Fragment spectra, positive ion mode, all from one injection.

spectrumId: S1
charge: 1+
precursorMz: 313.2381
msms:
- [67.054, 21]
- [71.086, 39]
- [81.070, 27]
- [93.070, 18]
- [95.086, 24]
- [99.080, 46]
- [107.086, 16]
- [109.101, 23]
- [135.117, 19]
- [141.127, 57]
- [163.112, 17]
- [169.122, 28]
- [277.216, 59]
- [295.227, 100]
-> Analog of FA 18:2;O; mass difference +15.9949, +O. That gives C18H32O4 ([M+H]+). Probably an extra oxygen (hydroxylated or oxidized form); the site is not known. The link is tentative. Observed at 5.0 min.
Fragment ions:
- 67.054 C5H7+
- 71.086 C5H11+
- 81.070 C6H9+
- 93.070 C7H9+
- 95.086 C7H11+
- 99.080 C6H11O+
- 107.086 C8H11+
- 109.101 C8H13+
- 135.117 C10H15+
- 163.112 C11H15O+
- 169.122 C10H17O2+
- 277.216 C18H29O2+ (2 H2O lost)
- 295.227 C18H31O3+ (H2O lost)

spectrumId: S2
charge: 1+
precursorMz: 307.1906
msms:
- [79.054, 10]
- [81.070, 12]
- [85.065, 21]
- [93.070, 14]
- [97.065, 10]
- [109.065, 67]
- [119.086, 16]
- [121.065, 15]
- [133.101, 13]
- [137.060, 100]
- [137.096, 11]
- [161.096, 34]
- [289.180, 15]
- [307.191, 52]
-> Composition C18H27O4+; not identified further. Estimated probability 0.99. Observed at 4.8 min.
Fragment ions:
- 79.054 C6H7+
- 81.070 C6H9+
- 85.065 C5H9O+
- 93.070 C7H9+
- 97.065 C6H9O+
- 109.065 C7H9O+
- 119.086 C9H11+
- 121.065 C8H9O+
- 133.101 C10H13+
- 137.060 C8H9O2+
- 137.096 C9H13O+
- 161.096 C11H13O+
- 289.180 C18H25O3+ (H2O lost)
- 307.191 C18H27O4+ precursor

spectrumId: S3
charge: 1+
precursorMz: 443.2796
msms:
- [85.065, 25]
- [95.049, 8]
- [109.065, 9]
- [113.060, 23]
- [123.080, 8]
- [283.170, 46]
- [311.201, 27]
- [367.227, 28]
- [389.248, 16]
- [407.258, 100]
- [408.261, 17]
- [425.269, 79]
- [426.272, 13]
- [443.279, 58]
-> Composition C27H39O5+; not identified further. Estimated probability 1.00. Observed at 4.9 min.
Fragment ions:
- 85.065 C5H9O+
- 95.049 C6H7O+
- 109.065 C7H9O+
- 113.060 C6H9O2+
- 123.080 C8H11O+
- 283.170 C19H23O2+
- 311.201 C21H27O2+
- 367.227 C24H31O3+ (C3H8O2 lost)
- 389.248 C27H33O2+ (3 H2O lost)
- 407.258 C27H35O3+ (2 H2O lost)
- 425.269 C27H37O4+ (H2O lost)
- 443.279 C27H39O5+ precursor

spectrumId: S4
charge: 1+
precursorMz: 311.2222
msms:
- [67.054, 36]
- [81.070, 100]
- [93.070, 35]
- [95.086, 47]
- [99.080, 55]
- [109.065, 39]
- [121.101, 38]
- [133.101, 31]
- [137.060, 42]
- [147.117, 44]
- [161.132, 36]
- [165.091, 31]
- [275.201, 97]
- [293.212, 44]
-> Composition C18H31O4+; not identified further. Estimated probability 1.00. Observed at 4.8 min.
Fragment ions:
- 67.054 C5H7+
- 81.070 C6H9+
- 93.070 C7H9+
- 95.086 C7H11+
- 99.080 C6H11O+
- 109.065 C7H9O+
- 133.101 C10H13+
- 137.060 C8H9O2+
- 147.117 C11H15+
- 161.132 C12H17+
- 165.091 C10H13O2+
- 275.201 C18H27O2+ (2 H2O lost)
- 293.212 C18H29O3+ (H2O lost)

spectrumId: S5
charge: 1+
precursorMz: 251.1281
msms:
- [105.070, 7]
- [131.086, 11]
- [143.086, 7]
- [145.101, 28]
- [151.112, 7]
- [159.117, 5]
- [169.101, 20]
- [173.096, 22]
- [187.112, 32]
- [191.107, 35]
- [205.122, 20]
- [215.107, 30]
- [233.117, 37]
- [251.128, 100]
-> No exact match. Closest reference: 10,12-dihydroxy-9-methyl-4,13-dimethylene-6-oxatricyclo[7.4.0.0<3,7>]tridecan- 5-one, C=C1C(=O)OC2CC3(C)C(O)CC(O)C(=C)C3CC12 ([M+H]+ 265.1434), shifted by -14.0157 (-CH2). So [M+H]+ of C14H18O4. Treat the relationship as a lead only. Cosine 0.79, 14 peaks. Observed at 4.5 min.
Fragment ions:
- 105.070 C8H9+
- 131.086 C10H11+
- 143.086 C11H11+
- 145.101 C11H13+
- 159.117 C12H15+ (C2H4O4 lost)
- 169.101 C13H13+ (CH6O4 lost)
- 173.096 C12H13O+ (C2H6O3 lost)
- 187.112 C13H15O+ (CH2O2 + H2O lost)
- 191.107 C12H15O2+ (C2H4O2 lost)
- 205.122 C13H17O2+ (CH2O2 lost)
- 215.107 C14H15O2+ (2 H2O lost)
- 233.117 C14H17O3+ (H2O lost)
- 251.128 C14H19O4+ precursor

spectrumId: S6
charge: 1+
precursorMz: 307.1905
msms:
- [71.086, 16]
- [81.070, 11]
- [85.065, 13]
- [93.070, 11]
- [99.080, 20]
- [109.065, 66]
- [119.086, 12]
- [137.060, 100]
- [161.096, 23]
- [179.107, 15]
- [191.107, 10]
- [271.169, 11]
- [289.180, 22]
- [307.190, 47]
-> Composition C18H27O4+; not identified further. Estimated probability 1.00. Observed at 4.9 min.
Fragment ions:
- 71.086 C5H11+
- 81.070 C6H9+
- 85.065 C5H9O+
- 93.070 C7H9+
- 99.080 C6H11O+
- 109.065 C7H9O+
- 119.086 C9H11+
- 137.060 C8H9O2+
- 161.096 C11H13O+
- 179.107 C11H15O2+
- 191.107 C12H15O2+
- 271.169 C18H23O2+ (2 H2O lost)
- 289.180 C18H25O3+ (H2O lost)
- 307.190 C18H27O4+ precursor

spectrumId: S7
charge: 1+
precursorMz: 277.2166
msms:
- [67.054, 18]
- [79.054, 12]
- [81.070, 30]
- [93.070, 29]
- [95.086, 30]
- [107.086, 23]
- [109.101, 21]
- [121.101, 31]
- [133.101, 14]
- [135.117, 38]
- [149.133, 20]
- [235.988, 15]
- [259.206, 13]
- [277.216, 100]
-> Composition C18H29O2+; not identified further. Class: Fatty Acyls. Estimated probability 1.00. Observed at 4.8 min.
Fragment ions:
- 67.054 C5H7+
- 79.054 C6H7+
- 81.070 C6H9+
- 93.070 C7H9+
- 95.086 C7H11+
- 107.086 C8H11+
- 109.101 C8H13+
- 133.101 C10H13+
- 135.117 C10H15+
- 149.133 C11H17+
- 259.206 C18H27O+ (H2O lost)
- 277.216 C18H29O2+ precursor

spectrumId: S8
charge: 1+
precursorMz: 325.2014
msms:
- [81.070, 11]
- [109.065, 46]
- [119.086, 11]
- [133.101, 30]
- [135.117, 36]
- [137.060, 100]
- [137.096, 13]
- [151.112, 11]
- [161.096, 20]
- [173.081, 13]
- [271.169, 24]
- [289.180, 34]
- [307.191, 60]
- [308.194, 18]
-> Composition C18H29O5+; not identified further. Estimated probability 1.00. Observed at 4.8 min.
Fragment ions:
- 81.070 C6H9+
- 109.065 C7H9O+
- 119.086 C9H11+
- 133.101 C10H13+
- 135.117 C10H15+
- 137.060 C8H9O2+
- 137.096 C9H13O+
- 151.112 C10H15O+
- 161.096 C11H13O+
- 173.081 C8H13O4+
- 271.169 C18H23O2+ (3 H2O lost)
- 289.180 C18H25O3+ (2 H2O lost)
- 307.191 C18H27O4+ (H2O lost)

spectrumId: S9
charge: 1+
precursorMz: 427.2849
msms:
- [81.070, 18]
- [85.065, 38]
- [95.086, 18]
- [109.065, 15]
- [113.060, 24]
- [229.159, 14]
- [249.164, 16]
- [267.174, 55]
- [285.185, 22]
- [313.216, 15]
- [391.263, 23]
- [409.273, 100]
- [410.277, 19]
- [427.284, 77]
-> Composition C27H39O4+; not identified further. Class: Steroids and steroid derivatives. Estimated probability 0.99. Observed at 5.1 min.
Fragment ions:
- 81.070 C6H9+
- 85.065 C5H9O+
- 95.086 C7H11+
- 109.065 C7H9O+
- 113.060 C6H9O2+
- 229.159 C16H21O+
- 249.164 C19H21+
- 267.174 C19H23O+
- 285.185 C19H25O2+
- 313.216 C21H29O2+
- 391.263 C27H35O2+ (2 H2O lost)
- 409.273 C27H37O3+ (H2O lost)
- 427.284 C27H39O4+ precursor

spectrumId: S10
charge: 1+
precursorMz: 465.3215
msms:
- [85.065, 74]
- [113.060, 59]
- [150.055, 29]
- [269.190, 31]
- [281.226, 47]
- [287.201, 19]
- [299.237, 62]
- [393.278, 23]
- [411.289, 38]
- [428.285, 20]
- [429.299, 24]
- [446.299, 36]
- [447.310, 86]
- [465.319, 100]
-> Composition C27H45O6+; not identified further. Estimated probability 0.99. Observed at 4.6 min.
Fragment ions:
- 85.065 C5H9O+
- 113.060 C6H9O2+
- 287.201 C19H27O2+
- 299.237 C21H31O+
- 393.278 C27H37O2+ (H8O4 lost)
- 411.289 C27H39O3+ (3 H2O lost)
- 429.299 C27H41O4+ (2 H2O lost)
- 447.310 C27H43O5+ (H2O lost)
- 465.319 C27H45O6+ precursor

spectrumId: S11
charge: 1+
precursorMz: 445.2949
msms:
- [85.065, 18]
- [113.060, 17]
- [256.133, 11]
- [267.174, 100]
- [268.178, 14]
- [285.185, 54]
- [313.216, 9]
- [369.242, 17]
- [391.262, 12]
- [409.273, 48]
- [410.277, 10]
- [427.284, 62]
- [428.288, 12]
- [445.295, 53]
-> Composition C27H41O5+; not identified further. Estimated probability 1.00. Observed at 5.1 min.
Fragment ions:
- 85.065 C5H9O+
- 113.060 C6H9O2+
- 267.174 C19H23O+
- 285.185 C19H25O2+
- 313.216 C21H29O2+
- 369.242 C24H33O3+ (C3H8O2 lost)
- 391.262 C27H35O2+ (3 H2O lost)
- 409.273 C27H37O3+ (2 H2O lost)
- 427.284 C27H39O4+ (H2O lost)
- 445.295 C27H41O5+ precursor

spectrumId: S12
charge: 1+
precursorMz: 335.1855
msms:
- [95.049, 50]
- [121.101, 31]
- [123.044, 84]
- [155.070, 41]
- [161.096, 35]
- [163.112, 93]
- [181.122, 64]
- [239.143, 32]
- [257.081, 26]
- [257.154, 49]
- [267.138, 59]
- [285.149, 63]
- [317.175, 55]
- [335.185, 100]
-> Composition C19H27O5+; not identified further. Estimated probability 1.00. Observed at 4.8 min.
Fragment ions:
- 95.049 C6H7O+
- 123.044 C7H7O2+
- 155.070 C8H11O3+
- 161.096 C11H13O+
- 163.112 C11H15O+
- 181.122 C11H17O2+
- 239.143 C17H19O+ (C2H8O4 lost)
- 257.154 C17H21O2+ (C2H6O3 lost)
- 267.138 C18H19O2+ (CH8O3 lost)
- 285.149 C18H21O3+ (CH6O2 lost)
- 317.175 C19H25O4+ (H2O lost)
- 335.185 C19H27O5+ precursor

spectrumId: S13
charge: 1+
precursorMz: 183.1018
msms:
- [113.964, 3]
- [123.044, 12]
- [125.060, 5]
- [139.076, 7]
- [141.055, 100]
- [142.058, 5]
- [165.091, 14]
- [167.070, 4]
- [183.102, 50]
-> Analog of 2-Methyl-5-(prop-1-en-2-yl)cyclohex-3-enone (C=C(C)C1C=CC(C)C(=O)C1); mass difference +31.9898, +O2. That gives C10H14O3 ([M+H]+). Likely change: two more oxygens. The formula is firmer than the structure. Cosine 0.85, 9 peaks. Observed at 5.0 min.
Fragment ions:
- 123.044 C7H7O2+ (C3H8O lost)
- 125.060 C7H9O2+ (C3H6O lost)
- 139.076 C8H11O2+ (C2H4O lost)
- 141.055 C7H9O3+ (C3H6 lost)
- 165.091 C10H13O2+ (H2O lost)
- 183.102 C10H15O3+ precursor

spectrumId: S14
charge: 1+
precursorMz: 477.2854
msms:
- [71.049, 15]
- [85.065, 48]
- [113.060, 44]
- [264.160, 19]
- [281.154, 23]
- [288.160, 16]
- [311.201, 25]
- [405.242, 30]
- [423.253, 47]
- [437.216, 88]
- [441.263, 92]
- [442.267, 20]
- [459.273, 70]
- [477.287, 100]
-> Composition C27H41O7+; not identified further. Estimated probability 0.99. Observed at 4.5 min.
Fragment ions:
- 71.049 C4H7O+
- 85.065 C5H9O+
- 113.060 C6H9O2+
- 311.201 C21H27O2+
- 405.242 C27H33O3+ (H8O4 lost)
- 423.253 C27H35O4+ (3 H2O lost)
- 441.263 C27H37O5+ (2 H2O lost)
- 459.273 C27H39O6+ (H2O lost)
- 477.287 C27H41O7+ precursor

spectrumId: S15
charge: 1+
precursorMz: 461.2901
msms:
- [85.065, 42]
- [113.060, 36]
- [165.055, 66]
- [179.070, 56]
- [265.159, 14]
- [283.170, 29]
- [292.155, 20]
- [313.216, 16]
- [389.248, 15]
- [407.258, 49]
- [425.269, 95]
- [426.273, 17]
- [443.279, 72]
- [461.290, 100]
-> Composition C27H41O6+; not identified further. Estimated probability 1.00. Observed at 4.7 min.
Fragment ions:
- 85.065 C5H9O+
- 113.060 C6H9O2+
- 165.055 C9H9O3+
- 179.070 C10H11O3+
- 283.170 C19H23O2+
- 313.216 C21H29O2+
- 389.248 C27H33O2+ (H8O4 lost)
- 407.258 C27H35O3+ (3 H2O lost)
- 425.269 C27H37O4+ (2 H2O lost)
- 443.279 C27H39O5+ (H2O lost)
- 461.290 C27H41O6+ precursor

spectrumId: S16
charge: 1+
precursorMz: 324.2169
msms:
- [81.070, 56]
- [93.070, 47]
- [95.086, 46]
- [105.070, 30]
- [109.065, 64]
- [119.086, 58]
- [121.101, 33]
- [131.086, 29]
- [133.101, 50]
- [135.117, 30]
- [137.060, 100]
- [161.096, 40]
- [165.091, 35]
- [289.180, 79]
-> Composition C18H30NO4+; not identified further. Estimated probability 1.00. Observed at 4.5 min.
Fragment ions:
- 81.070 C6H9+
- 93.070 C7H9+
- 95.086 C7H11+
- 105.070 C8H9+
- 109.065 C7H9O+
- 119.086 C9H11+
- 131.086 C10H11+
- 133.101 C10H13+
- 135.117 C10H15+
- 137.060 C8H9O2+
- 161.096 C11H13O+
- 165.091 C10H13O2+
- 289.180 C18H25O3+ (H2O + NH3 lost)

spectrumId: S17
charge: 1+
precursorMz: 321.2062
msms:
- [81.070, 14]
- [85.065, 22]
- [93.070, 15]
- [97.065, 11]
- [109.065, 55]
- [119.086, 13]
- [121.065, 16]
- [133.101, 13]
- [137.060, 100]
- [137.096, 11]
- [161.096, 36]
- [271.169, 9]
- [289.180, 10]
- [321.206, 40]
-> Composition C19H29O4+; not identified further. Estimated probability 0.98. Observed at 4.8 min.
Fragment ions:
- 81.070 C6H9+
- 85.065 C5H9O+
- 93.070 C7H9+
- 97.065 C6H9O+
- 109.065 C7H9O+
- 119.086 C9H11+
- 121.065 C8H9O+
- 133.101 C10H13+
- 137.060 C8H9O2+
- 137.096 C9H13O+
- 161.096 C11H13O+
- 271.169 C18H23O2+ (CH6O2 lost)
- 289.180 C18H25O3+ (CH4O lost)
- 321.206 C19H29O4+ precursor

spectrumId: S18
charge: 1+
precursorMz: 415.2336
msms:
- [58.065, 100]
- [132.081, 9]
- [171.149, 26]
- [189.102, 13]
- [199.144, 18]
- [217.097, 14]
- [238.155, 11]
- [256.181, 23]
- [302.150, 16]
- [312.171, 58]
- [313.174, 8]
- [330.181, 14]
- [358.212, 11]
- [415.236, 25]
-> Putatively Tentoxin (C22H30N4O4, [M+H]+): CC(C)CC1NC(=O)C(C)N(C)C(=O)CNC(=O)C(=Cc2ccccc2)N(C)C1=O A positional isomer or stereoisomer could give the same spectrum. Observed at 4.7 min.
Fragment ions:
- 58.065 C3H8N+
- 132.081 C9H10N+
- 171.149 C9H19N2O+
- 189.102 C11H13N2O+
- 199.144 C10H19N2O2+
- 217.097 C12H13N2O2+
- 238.155 C12H20N3O2+
- 256.181 C16H22N3+
- 302.150 C16H20N3O3+
- 312.171 C18H22N3O2+
- 330.181 C18H24N3O3+ (C4H7NO lost)
- 358.212 C20H28N3O3+ (C2H3NO lost)
- 415.236 C22H31N4O4+ precursor

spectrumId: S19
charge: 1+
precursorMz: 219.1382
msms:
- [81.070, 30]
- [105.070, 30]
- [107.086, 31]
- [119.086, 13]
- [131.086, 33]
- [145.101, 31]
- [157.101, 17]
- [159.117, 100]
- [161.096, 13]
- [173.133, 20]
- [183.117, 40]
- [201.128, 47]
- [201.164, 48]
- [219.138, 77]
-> Composition C14H19O2+; not identified further. Estimated probability 1.00. Observed at 4.8 min.
Fragment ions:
- 81.070 C6H9+
- 105.070 C8H9+
- 107.086 C8H11+
- 119.086 C9H11+
- 131.086 C10H11+ (C4H8O2 lost)
- 145.101 C11H13+ (C3H6O2 lost)
- 157.101 C12H13+ (C2H6O2 lost)
- 159.117 C12H15+ (C2H4O2 lost)
- 161.096 C11H13O+ (C3H6O lost)
- 173.133 C13H17+ (CH2O2 lost)
- 183.117 C14H15+ (2 H2O lost)
- 201.128 C14H17O+ (H2O lost)
- 219.138 C14H19O2+ precursor

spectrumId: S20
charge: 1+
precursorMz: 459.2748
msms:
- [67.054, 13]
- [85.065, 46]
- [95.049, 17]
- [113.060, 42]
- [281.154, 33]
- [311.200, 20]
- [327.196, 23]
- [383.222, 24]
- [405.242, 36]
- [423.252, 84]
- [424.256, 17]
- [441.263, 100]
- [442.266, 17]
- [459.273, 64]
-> Composition C27H39O6+; not identified further. Estimated probability 1.00. Observed at 4.8 min.
Fragment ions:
- 67.054 C5H7+
- 85.065 C5H9O+
- 95.049 C6H7O+
- 113.060 C6H9O2+
- 281.154 C19H21O2+
- 311.200 C21H27O2+
- 327.196 C21H27O3+
- 383.222 C24H31O4+ (C3H8O2 lost)
- 405.242 C27H33O3+ (3 H2O lost)
- 423.252 C27H35O4+ (2 H2O lost)
- 441.263 C27H37O5+ (H2O lost)
- 459.273 C27H39O6+ precursor

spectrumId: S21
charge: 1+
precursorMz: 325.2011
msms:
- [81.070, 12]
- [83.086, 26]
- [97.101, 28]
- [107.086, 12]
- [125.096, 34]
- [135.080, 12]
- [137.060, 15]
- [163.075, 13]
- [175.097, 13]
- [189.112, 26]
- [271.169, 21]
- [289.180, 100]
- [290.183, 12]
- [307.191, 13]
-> Likely formula C18H28O5 ([M+H]+, ion C18H29O5+). Estimated probability 0.83. Observed at 5.0 min.
Fragment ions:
- 81.070 C6H9+
- 83.086 C6H11+
- 97.101 C7H13+
- 107.086 C8H11+
- 125.096 C8H13O+
- 135.080 C9H11O+
- 137.060 C8H9O2+
- 163.075 C10H11O2+
- 175.097 C8H15O4+
- 189.112 C9H17O4+
- 271.169 C18H23O2+ (3 H2O lost)
- 289.180 C18H25O3+ (2 H2O lost)
- 307.191 C18H27O4+ (H2O lost)

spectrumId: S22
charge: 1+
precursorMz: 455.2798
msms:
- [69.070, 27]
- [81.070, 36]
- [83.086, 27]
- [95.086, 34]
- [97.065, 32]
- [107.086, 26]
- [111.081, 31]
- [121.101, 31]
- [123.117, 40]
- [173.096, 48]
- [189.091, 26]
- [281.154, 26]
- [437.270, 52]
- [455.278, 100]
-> Composition C28H39O5+; not identified further. Estimated probability 0.99. Observed at 4.9 min.
Fragment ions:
- 69.070 C5H9+
- 81.070 C6H9+
- 83.086 C6H11+
- 95.086 C7H11+
- 97.065 C6H9O+
- 107.086 C8H11+
- 111.081 C7H11O+
- 123.117 C9H15+
- 173.096 C12H13O+
- 189.091 C12H13O2+
- 281.154 C19H21O2+
- 437.270 C28H37O4+ (H2O lost)
- 455.278 C28H39O5+ precursor

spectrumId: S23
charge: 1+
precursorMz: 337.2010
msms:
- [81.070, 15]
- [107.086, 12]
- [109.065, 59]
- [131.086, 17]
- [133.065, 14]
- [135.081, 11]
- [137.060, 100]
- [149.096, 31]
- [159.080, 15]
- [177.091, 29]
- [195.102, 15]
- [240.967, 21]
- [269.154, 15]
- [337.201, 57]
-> Composition C19H29O5+; not identified further. Estimated probability 0.95. Observed at 4.7 min.
Fragment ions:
- 81.070 C6H9+
- 107.086 C8H11+
- 109.065 C7H9O+
- 131.086 C10H11+
- 133.065 C9H9O+
- 135.081 C9H11O+
- 137.060 C8H9O2+
- 149.096 C10H13O+
- 159.080 C11H11O+
- 177.091 C11H13O2+
- 195.102 C11H15O3+
- 269.154 C18H21O2+ (CH8O3 lost)
- 337.201 C19H29O5+ precursor

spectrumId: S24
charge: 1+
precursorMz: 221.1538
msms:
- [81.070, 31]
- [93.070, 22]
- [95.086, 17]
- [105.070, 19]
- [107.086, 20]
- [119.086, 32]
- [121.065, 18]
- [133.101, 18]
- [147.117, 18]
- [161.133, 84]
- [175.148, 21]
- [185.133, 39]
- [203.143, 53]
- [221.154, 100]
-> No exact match. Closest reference: Walleminone, C=C1CC(O)C(O)C(C)C(=O)CC2C1CC2(C)C ([M+H-H2O]+ 235.1693), shifted by -14.0157 (-CH2). Ion formula C14H21O2+. The link is tentative. Observed at 4.7 min.
Fragment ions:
- 81.070 C6H9+
- 93.070 C7H9+
- 95.086 C7H11+
- 105.070 C8H9+
- 107.086 C8H11+
- 119.086 C9H11+
- 121.065 C8H9O+
- 133.101 C10H13+ (C4H8O2 lost)
- 147.117 C11H15+ (C3H6O2 lost)
- 161.133 C12H17+ (C2H4O2 lost)
- 175.148 C13H19+ (CH2O2 lost)
- 185.133 C14H17+ (2 H2O lost)
- 203.143 C14H19O+ (H2O lost)
- 221.154 C14H21O2+ precursor

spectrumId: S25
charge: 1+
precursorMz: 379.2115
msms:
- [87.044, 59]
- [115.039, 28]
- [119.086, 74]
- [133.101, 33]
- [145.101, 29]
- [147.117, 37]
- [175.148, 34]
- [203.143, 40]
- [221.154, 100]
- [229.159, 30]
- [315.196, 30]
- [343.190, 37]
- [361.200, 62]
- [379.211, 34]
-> Composition C21H31O6+; not identified further. Estimated probability 1.00. Observed at 5.1 min.
Possible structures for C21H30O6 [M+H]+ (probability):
- Tricycloalterfurene F, CC(=CC1CC2(C)OC3=C(CC2O1)C(=O)C(O)CC3)CCCC(C)C(=O)O (0.07)
- Tricycloalterfurene E, CC(=CC1CC2(C)OC3=C(CC2O1)C(=O)CCC3O)CCCC(C)C(=O)O (0.03)
- other (0.90)
Fragment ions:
- 87.044 C4H7O2+
- 115.039 C5H7O3+
- 119.086 C9H11+
- 133.101 C10H13+
- 145.101 C11H13+
- 147.117 C11H15+
- 175.148 C13H19+
- 203.143 C14H19O+
- 221.154 C14H21O2+
- 229.159 C16H21O+
- 315.196 C20H27O3+ (CH2O2 + H2O lost)
- 343.190 C21H27O4+ (2 H2O lost)
- 361.200 C21H29O5+ (H2O lost)
- 379.211 C21H31O6+ precursor

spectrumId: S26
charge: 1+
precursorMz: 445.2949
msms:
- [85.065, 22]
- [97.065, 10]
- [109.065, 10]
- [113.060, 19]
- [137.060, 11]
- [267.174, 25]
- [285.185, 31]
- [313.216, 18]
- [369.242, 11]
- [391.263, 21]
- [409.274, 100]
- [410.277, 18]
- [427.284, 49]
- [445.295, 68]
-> Composition C27H41O5+; not identified further. Estimated probability 1.00. Observed at 4.8 min.
Fragment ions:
- 85.065 C5H9O+
- 97.065 C6H9O+
- 109.065 C7H9O+
- 113.060 C6H9O2+
- 137.060 C8H9O2+
- 267.174 C19H23O+
- 285.185 C19H25O2+
- 313.216 C21H29O2+
- 369.242 C24H33O3+ (C3H8O2 lost)
- 391.263 C27H35O2+ (3 H2O lost)
- 409.274 C27H37O3+ (2 H2O lost)
- 427.284 C27H39O4+ (H2O lost)
- 445.295 C27H41O5+ precursor

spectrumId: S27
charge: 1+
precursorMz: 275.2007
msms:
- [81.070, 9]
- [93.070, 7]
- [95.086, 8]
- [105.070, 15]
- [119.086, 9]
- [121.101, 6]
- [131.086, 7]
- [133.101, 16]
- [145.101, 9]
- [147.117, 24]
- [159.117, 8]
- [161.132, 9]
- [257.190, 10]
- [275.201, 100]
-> Composition C18H27O2+; not identified further. Class: Fatty Acyls. Estimated probability 1.00. Observed at 5.0 min.
Fragment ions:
- 81.070 C6H9+
- 93.070 C7H9+
- 95.086 C7H11+
- 105.070 C8H9+
- 119.086 C9H11+
- 131.086 C10H11+
- 133.101 C10H13+
- 145.101 C11H13+
- 147.117 C11H15+
- 159.117 C12H15+
- 161.132 C12H17+
- 257.190 C18H25O+ (H2O lost)
- 275.201 C18H27O2+ precursor

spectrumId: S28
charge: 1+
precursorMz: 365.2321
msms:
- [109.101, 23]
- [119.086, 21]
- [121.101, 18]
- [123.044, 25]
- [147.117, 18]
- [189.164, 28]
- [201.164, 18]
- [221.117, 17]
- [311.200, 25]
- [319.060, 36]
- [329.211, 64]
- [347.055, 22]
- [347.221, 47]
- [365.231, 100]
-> Likely formula C21H32O5 ([M+H]+, ion C21H33O5+). Estimated probability 0.92. Observed at 4.6 min.
Fragment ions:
- 109.101 C8H13+
- 119.086 C9H11+
- 123.044 C7H7O2+
- 147.117 C11H15+
- 189.164 C14H21+
- 201.164 C15H21+
- 221.117 C13H17O3+
- 311.200 C21H27O2+ (3 H2O lost)
- 329.211 C21H29O3+ (2 H2O lost)
- 347.221 C21H31O4+ (H2O lost)
- 365.231 C21H33O5+ precursor

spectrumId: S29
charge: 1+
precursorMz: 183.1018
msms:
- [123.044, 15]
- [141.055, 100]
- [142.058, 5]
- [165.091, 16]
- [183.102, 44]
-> Composition C10H15O3+; not identified further. Estimated probability 1.00. Observed at 4.8 min.
Fragment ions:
- 123.044 C7H7O2+ (C3H8O lost)
- 141.055 C7H9O3+ (C3H6 lost)
- 165.091 C10H13O2+ (H2O lost)
- 183.102 C10H15O3+ precursor

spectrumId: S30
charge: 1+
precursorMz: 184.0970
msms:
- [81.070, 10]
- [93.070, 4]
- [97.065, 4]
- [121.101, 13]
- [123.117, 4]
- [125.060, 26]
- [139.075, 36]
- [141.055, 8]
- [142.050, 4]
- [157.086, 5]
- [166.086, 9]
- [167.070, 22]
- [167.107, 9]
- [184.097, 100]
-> Likely formula C9H13NO3 ([M+H]+, ion C9H14NO3+). Estimated probability 0.93. Observed at 4.5 min.
Possible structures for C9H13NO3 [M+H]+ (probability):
- 3-Aipta, CC(=O)C1=C(O)C(C(C)C)NC1=O (0.20)
- other (0.80)
Fragment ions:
- 81.070 C6H9+
- 93.070 C7H9+ (C2H5NO3 lost)
- 97.065 C6H9O+ (C3H5NO2 lost)
- 125.060 C7H9O2+ (C2H5NO lost)
- 139.075 C8H11O2+ (CH3NO lost)
- 141.055 C7H9O3+ (C2H5N lost)
- 142.050 C6H8NO3+ (C3H6 lost)
- 157.086 C8H13O3+ (HCN lost)
- 166.086 C9H12NO2+ (H2O lost)
- 167.070 C9H11O3+ (NH3 lost)
- 184.097 C9H14NO3+ precursor

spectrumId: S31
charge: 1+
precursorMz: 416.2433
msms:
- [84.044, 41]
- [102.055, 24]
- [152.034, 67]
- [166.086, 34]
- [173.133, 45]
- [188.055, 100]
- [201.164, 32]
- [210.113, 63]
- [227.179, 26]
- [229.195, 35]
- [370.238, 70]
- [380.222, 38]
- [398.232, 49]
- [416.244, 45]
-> Likely formula C24H33NO5 ([M+H]+, ion C24H34NO5+). Estimated probability 0.99. Observed at 5.0 min.
Fragment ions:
- 84.044 C4H6NO+
- 102.055 C4H8NO2+
- 152.034 C7H6NO3+
- 166.086 C9H12NO2+
- 173.133 C13H17+
- 188.055 C7H10NO5+
- 201.164 C15H21+
- 210.113 C11H16NO3+
- 227.179 C17H23+
- 229.195 C17H25+
- 370.238 C23H32NO3+ (CH2O2 lost)
- 380.222 C24H30NO3+ (2 H2O lost)
- 398.232 C24H32NO4+ (H2O lost)
- 416.244 C24H34NO5+ precursor

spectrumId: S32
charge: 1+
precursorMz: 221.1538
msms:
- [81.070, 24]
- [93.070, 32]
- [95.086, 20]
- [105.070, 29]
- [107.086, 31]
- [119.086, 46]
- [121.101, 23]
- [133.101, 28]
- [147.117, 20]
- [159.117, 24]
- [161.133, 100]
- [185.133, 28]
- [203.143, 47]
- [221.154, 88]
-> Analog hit: Walleminone | C=C1CC(O)C(O)C(C)C(=O)CC2C1CC2(C)C | [M+H-H2O]+ | delta -14.0157 | -CH2. Ion formula C14H21O2+. The scaffold is a hypothesis. Observed at 5.1 min.
Fragment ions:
- 81.070 C6H9+
- 93.070 C7H9+
- 95.086 C7H11+
- 105.070 C8H9+
- 107.086 C8H11+
- 119.086 C9H11+
- 133.101 C10H13+ (C4H8O2 lost)
- 147.117 C11H15+ (C3H6O2 lost)
- 159.117 C12H15+ (C2H6O2 lost)
- 161.133 C12H17+ (C2H4O2 lost)
- 185.133 C14H17+ (2 H2O lost)
- 203.143 C14H19O+ (H2O lost)
- 221.154 C14H21O2+ precursor

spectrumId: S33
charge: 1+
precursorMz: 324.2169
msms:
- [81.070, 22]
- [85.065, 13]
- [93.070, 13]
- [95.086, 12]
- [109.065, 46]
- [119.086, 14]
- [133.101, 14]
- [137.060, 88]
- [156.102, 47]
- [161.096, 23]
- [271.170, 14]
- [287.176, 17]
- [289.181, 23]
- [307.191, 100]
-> Composition C18H30NO4+; not identified further. Estimated probability 1.00. Observed at 5.0 min.
Fragment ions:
- 81.070 C6H9+
- 85.065 C5H9O+
- 93.070 C7H9+
- 95.086 C7H11+
- 109.065 C7H9O+
- 119.086 C9H11+
- 133.101 C10H13+
- 137.060 C8H9O2+
- 156.102 C8H14NO2+
- 161.096 C11H13O+
- 271.170 C18H23O2+ (2 H2O + NH3 lost)
- 289.181 C18H25O3+ (H2O + NH3 lost)
- 307.191 C18H27O4+ (NH3 lost)

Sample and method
Sample origin: Alternaria
Mass spectrometer: Q Exactive
Preparation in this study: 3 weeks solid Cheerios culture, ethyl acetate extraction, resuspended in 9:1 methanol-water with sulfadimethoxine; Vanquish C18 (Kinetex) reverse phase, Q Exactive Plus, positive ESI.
Time: 3 weeks
Method: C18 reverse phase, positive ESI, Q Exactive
Material: fungal culture extract
Extract: ethyl acetate
Study: Chemical and Genetic Fungal Diversity
Tags: LCMS, ALTERNARIA
